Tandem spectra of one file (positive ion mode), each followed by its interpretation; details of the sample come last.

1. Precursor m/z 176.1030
55.055 14 C4H7+
60.056 29
70.065 100 C4H8N+
76.076 16 C3H10NO+
101.060 44 C5H9O2+ loss of CH5N3O
112.076 36
112.112 14
113.071 48 C5H9N2O+ loss of CH5NO2
115.087 23 C5H11N2O+ loss of CH3NO2
116.071 44 C5H10NO2+ loss of CH4N2O
140.107 42
149.012 41
158.118 14
159.077 60 C6H11N2O3+ loss of NH3
Identity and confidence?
Ion C6H14N3O3+, likely [M+H]+ of C6H13N3O3; structure open. Eluted at 0.3 min.
Structure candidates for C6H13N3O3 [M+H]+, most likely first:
0.30 Citrulline, NC(=O)NCCCC(N)C(=O)O
0.11 5-Guanidino-2-hydroxypentanoic acid, N=C(N)NCCCC(O)C(=O)O
0.59 none of these

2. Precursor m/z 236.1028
70.066 11 C4H8N+
72.081 8 C4H10N+
84.081 3 C5H10N+
114.103 38
126.056 6 C6H8NO2+
136.076 4 C8H10NO+
138.055 4 C7H8NO2+ loss of C4H6N2O
162.103 11 C9H12N3+ loss of C2H2O3
177.140 10
190.098 46 C10H12N3O+ loss of CH2O2
193.099 7
218.057 7
218.118 7
236.104 100 C11H14N3O3+ (precursor)
Best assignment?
Ion C11H14N3O3+, likely [M+H]+ of C11H13N3O3; structure open. Eluted at 0.5 min.

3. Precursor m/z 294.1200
70.066 7 C4H8N+
72.081 7 C4H10N+
84.081 100 C5H10N+
101.108 6
102.055 6 C4H8NO2+
114.103 19 C5H12N3+
120.081 27 C8H10N+
129.102 31 C6H13N2O+
130.050 6 C5H8NO3+
130.086 8 C6H12NO2+
138.055 6 C7H8NO2+
147.076 6 C5H11N2O3+
147.113 7
235.144 6
Identity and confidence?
C12H16N5O4+ fits the precursor and fragments; [M+H]+ of C12H15N5O4. Structure not assigned. Eluted at 0.4 min.

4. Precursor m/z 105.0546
53.039 6
58.066 76
87.044 100 C4H7O2+ loss of H2O
97.007 7
Best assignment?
Ion C4H9O3+, likely [M+H]+ of C4H8O3; structure open. Eluted at 1.8 min.
Structure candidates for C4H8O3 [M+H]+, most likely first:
0.30 4-Hydroxybutyric acid, O=C(O)CCCO
0.06 2-methylprop-2-ene-1,1,1-triol, C=C(C)C(O)(O)O
0.06 2,3-dimethyloxirane-2,3-diol, CC1(O)OC1(C)O
0.58 none of these

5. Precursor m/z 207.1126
55.055 45 C4H7+
59.050 9 C3H7O+
71.050 8 C4H7O+
83.049 22 C5H7O+
86.060 27 C4H8NO+
87.044 51 C4H7O2+
101.060 99 C5H9O2+
109.076 100 C6H9N2+ loss of C5H6O2
123.092 44 C7H11N2+ loss of C4H4O2
137.107 9 C8H13N2+ loss of C3H2O2
149.108 30 C9H13N2+ loss of C2H2O2
150.092 13 C9H12NO+ loss of C2H3NO
151.086 15 C8H11N2O+ loss of C3H4O
193.109 10
Which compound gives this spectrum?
Composition C11H15N2O2+; not identified further. This ion alone may not settle the call. Eluted at 0.4 min.

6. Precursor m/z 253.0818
87.044 24 C4H7O2+
101.060 17 C5H9O2+
118.065 25 C8H8N+
123.092 16 C7H11N2+
136.076 13 C8H10NO+
144.045 13 C9H6NO+
153.102 12 C8H13N2O+ loss of C3O4
161.071 43 C9H9N2O+ loss of C2H4O4
167.082 12 C8H11N2O2+ loss of C3H2O3
172.040 28 C10H6NO2+ loss of CH7NO3
207.077 45 C10H11N2O3+ loss of CH2O2
208.061 40 C10H10NO4+ loss of CH3NO
209.129 39
253.083 100 C11H13N2O5+ (precursor)
Which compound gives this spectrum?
Ion C11H13N2O5+, likely [M+H]+ of C11H12N2O5; structure open. Eluted at 0.4 min.

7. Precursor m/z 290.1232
60.045 30 C2H6NO+
81.070 21 C6H9+
86.097 19 C5H12N+
91.054 59 C7H7+
100.039 33 C4H6NO2+
101.023 22 C4H5O3+
109.065 17 C7H9O+
119.049 10 C8H7O+
137.060 19 C8H9O2+
138.056 19 C7H8NO2+
154.087 26 C8H12NO2+
159.028 22 C6H7O5+
231.113 18
272.113 100 C12H18NO6+ loss of H2O
Best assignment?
Ion C12H20NO7+, likely [M+H]+ of C12H19NO7; structure open. Eluted at 0.5 min.

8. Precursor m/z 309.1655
70.065 11
81.034 14 C5H5O+
82.065 12 C5H8N+
84.081 100 C5H10N+
110.060 16 C6H8NO+
112.112 10
128.071 83 C6H10NO2+
130.086 48 C6H12NO2+
147.113 10 C6H15N2O2+
159.113 10 C7H15N2O2+
225.124 86 C11H17N2O3+ loss of CH8O4
273.145 39 C12H21N2O5+ loss of 2 H2O
291.155 18 C12H23N2O6+ loss of H2O
309.166 36 C12H25N2O7+ (precursor)
Annotation?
[M+H]+ of C12H24N2O7. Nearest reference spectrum fructosyl-lysine, OC(C(=O)CNCCCCC(N)C(=O)O)C(O)C(O)CO; the fit is partial, so an isomer is as likely. Belongs to Carboxylic acids and derivatives. Eluted at 0.3 min.

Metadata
Species: Rattus norvegicus
MS platform: Q Exactive
Preparation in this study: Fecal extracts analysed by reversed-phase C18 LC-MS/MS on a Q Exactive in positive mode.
Sample metadata: setting: normal light-dark cycle; treatment: control diet; material: feces
Project: ONR Primary - Rat - fecal
Tags: ONR, Stool, metabolomics, sleep, GNPS
Accession: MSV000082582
